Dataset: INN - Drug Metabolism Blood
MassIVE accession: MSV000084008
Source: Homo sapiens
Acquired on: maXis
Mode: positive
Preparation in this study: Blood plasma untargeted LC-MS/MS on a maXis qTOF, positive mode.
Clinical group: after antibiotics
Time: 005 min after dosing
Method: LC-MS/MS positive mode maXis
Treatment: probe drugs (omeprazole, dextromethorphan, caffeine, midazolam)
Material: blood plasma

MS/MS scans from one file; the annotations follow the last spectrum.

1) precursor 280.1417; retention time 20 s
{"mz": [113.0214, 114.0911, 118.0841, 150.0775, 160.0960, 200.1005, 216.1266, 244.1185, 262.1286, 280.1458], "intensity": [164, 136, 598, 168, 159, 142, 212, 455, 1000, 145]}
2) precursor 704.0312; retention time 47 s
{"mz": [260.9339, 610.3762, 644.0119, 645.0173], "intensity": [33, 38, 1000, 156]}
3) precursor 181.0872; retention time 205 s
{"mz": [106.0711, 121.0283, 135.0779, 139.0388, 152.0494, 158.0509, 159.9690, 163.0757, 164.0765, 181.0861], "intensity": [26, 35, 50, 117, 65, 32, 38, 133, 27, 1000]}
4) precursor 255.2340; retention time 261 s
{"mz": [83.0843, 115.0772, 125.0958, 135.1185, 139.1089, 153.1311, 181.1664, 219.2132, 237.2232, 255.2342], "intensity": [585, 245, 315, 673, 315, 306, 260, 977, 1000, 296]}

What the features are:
1 (280.1417): Likely formula C11H21NO7 ([M+H]+, ion C11H22NO7+). Class: Carboxylic acids and derivatives. Estimated probability 0.94.
Possible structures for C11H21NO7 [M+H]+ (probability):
  18% CC(C)C(NC(C=O)C(O)C(O)C(O)CO)C(=O)O
  17% CC(C)C(NC1OC(CO)C(O)C(O)C1O)C(=O)O
  4% N-(1-deoxy-fructopyranos-1-yl)-valine betaine, CC(C)C(NCC1(O)OCC(O)C(O)C1O)C(=O)O
  3% N-(1-Deoxy-1-fructosyl)valine, CC(C)C(NCC1(O)OC(CO)C(O)C1O)C(=O)O
  58% none of these
Assigned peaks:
  m/z 262.1286 C11H20NO6+ loss of H2O
  m/z 244.1185 C11H18NO5+ loss of 2 H2O
  m/z 160.0960 C7H14NO3+ loss of C4H8O4
  m/z 150.0775 C5H12NO4+ loss of C6H10O3
  m/z 114.0911 C6H12NO+ loss of C5H10O6
  m/z 113.0214 C5H5O3+ loss of C6H17NO4
2 (704.0312): Level 4: C18H20ClF2N3O22 | [M+H]+.
3 (181.0872): Likely formula C10H12O3 ([M+H]+, ion C10H13O3+).
Possible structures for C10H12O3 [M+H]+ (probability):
  28% 1-(2,4-Dihydroxyphenyl)-1-butanone, CCCC(=O)c1ccc(O)cc1O
  7% 5,6,7,8-tetrahydro-4H-cyclohepta[c]furan-3-carboxylic acid, O=C(O)c1occ2c1CCCCC2
  65% none of these
Assigned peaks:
  m/z 181.0861 C10H13O3+ precursor
  m/z 163.0757 C10H11O2+ loss of H2O
  m/z 139.0388 C7H7O3+ loss of C3H6
  m/z 121.0283 C7H5O2+ loss of C3H8O
4 (255.2340): Ion formula C16H31O2+; adduct and structure open.
Assigned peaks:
  m/z 255.2342 C16H31O2+ precursor
  m/z 237.2232 C16H29O+ loss of H2O
  m/z 219.2132 C16H27+ loss of 2 H2O
  m/z 135.1185 C10H15+ loss of C6H16O2
  m/z 125.0958 C8H13O+ loss of C8H18O
  m/z 115.0772 C6H11O2+ loss of C10H20
  m/z 83.0843 C6H11+ loss of C10H20O2
